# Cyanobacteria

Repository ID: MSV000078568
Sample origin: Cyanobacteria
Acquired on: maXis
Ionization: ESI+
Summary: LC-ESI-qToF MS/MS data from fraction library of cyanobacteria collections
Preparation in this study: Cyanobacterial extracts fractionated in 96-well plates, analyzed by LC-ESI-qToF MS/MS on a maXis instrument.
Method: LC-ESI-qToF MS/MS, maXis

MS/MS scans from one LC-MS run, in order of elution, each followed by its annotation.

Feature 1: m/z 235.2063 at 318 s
- 92.0571 <8>
- 95.0895 <7>
- 105.0708 <8> (C8H9+)
- 109.1005 <11> (C8H13+)
- 119.0839 <10> (C9H11+)
- 133.1012 <8> (C10H13+)
- 137.1357 <10>
- 147.1134 <9>
- 149.1364 <12>
- 161.1297 <12>
- 163.1487 <8> (C12H19+ (C4H8O lost))
- 164.0991 <7>
- 165.1623 <12> (C12H21+ (C4H6O lost))
- 166.0656 <8>
- 175.1505 <10>
- 177.1660 <11>
- 189.1636 <9> (C14H21+ (C2H6O lost))
- 217.1960 <60> (C16H25+ (H2O lost))
- 218.2021 <7>
- 233.0753 <6>
- 233.1665 <7>
- 235.2048 <100> (precursor)
Annotation?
The ion is C16H27O+. (p = 0.93)

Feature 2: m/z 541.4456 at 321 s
- 95.0876 <8>
- 109.1026 <6> (C8H13+)
- 123.1151 <6> (C9H15+)
- 128.1514 <5>
- 133.1078 <5>
- 137.1317 <6> (C10H17+)
- 139.1520 <5>
- 149.1317 <7> (C11H17+)
- 151.1472 <6> (C11H19+)
- 161.1363 <5>
- 207.2089 <23> (C15H27+)
- 217.1928 <38> (C16H25+)
- 225.2199 <35> (C15H29O+)
- 235.2048 <54> (C16H27O+)
- 236.2059 <10>
- 253.2165 <100> (C16H29O2+)
- 254.2194 <22>
- 255.2221 <5>
- 271.2260 <20> (C16H31O3+)
- 272.2319 <6>
- 394.8438 <5>
- 505.7537 <5>
What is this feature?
The ion is C32H61O6+. (p = 0.97)

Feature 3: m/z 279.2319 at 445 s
- 95.0875 <9>
- 96.0880 <6>
- 97.1026 <7> (C7H13+)
- 109.1008 <25> (C8H13+)
- 119.0852 <12> (C9H11+)
- 121.1005 <9> (C9H13+)
- 123.1170 <30> (C9H15+)
- 137.1336 <7> (C10H17+)
- 143.1075 <5> (C8H15O2+)
- 147.1172 <7> (C11H15+)
- 149.0237 <11>
- 151.0307 <5>
- 151.1544 <8>
- 159.1198 <8>
- 179.1395 <10>
- 187.1456 <7>
- 195.1369 <5> (C12H19O2+ (C6H12 lost))
- 209.1513 <12> (C13H21O2+ (C5H10 lost))
- 223.1701 <7> (C14H23O2+ (C4H8 lost))
- 243.2103 <7> (C18H27+ (2 H2O lost))
- 261.2230 <19> (C18H29O+ (H2O lost))
- 279.2327 <100> (precursor)
What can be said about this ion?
The ion is C18H31O2+. (p = 1.00)

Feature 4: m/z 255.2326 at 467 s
- 109.1004 <18> (C8H13+)
- 111.0794 <29> (C7H11O+)
- 111.1209 <11>
- 121.0999 <33> (C9H13+)
- 123.1195 <19>
- 125.0967 <11> (C8H13O+)
- 129.0917 <9> (C7H13O2+)
- 135.1166 <31> (C10H15+)
- 139.1111 <16> (C9H15O+)
- 139.1451 <15>
- 149.1325 <41>
- 153.1282 <16> (C10H17O+)
- 158.1324 <10>
- 163.1488 <37>
- 167.1451 <34>
- 177.1628 <18> (C13H21+ (C3H10O2 lost))
- 181.1567 <11> (C12H21O+ (C4H10O lost))
- 195.1774 <10>
- 219.2103 <100> (C16H27+ (2 H2O lost))
- 220.2130 <17>
- 237.2229 <96> (C16H29O+ (H2O lost))
- 255.2305 <10> (precursor)
Identity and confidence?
The ion is C16H31O2+. (p = 1.00)

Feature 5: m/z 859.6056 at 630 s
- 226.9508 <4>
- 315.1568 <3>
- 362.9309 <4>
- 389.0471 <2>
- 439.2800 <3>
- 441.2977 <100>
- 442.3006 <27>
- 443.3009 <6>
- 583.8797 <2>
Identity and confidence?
The ion is C52H84NaO8+. Class: Benzene and substituted derivatives. (p = 0.98)
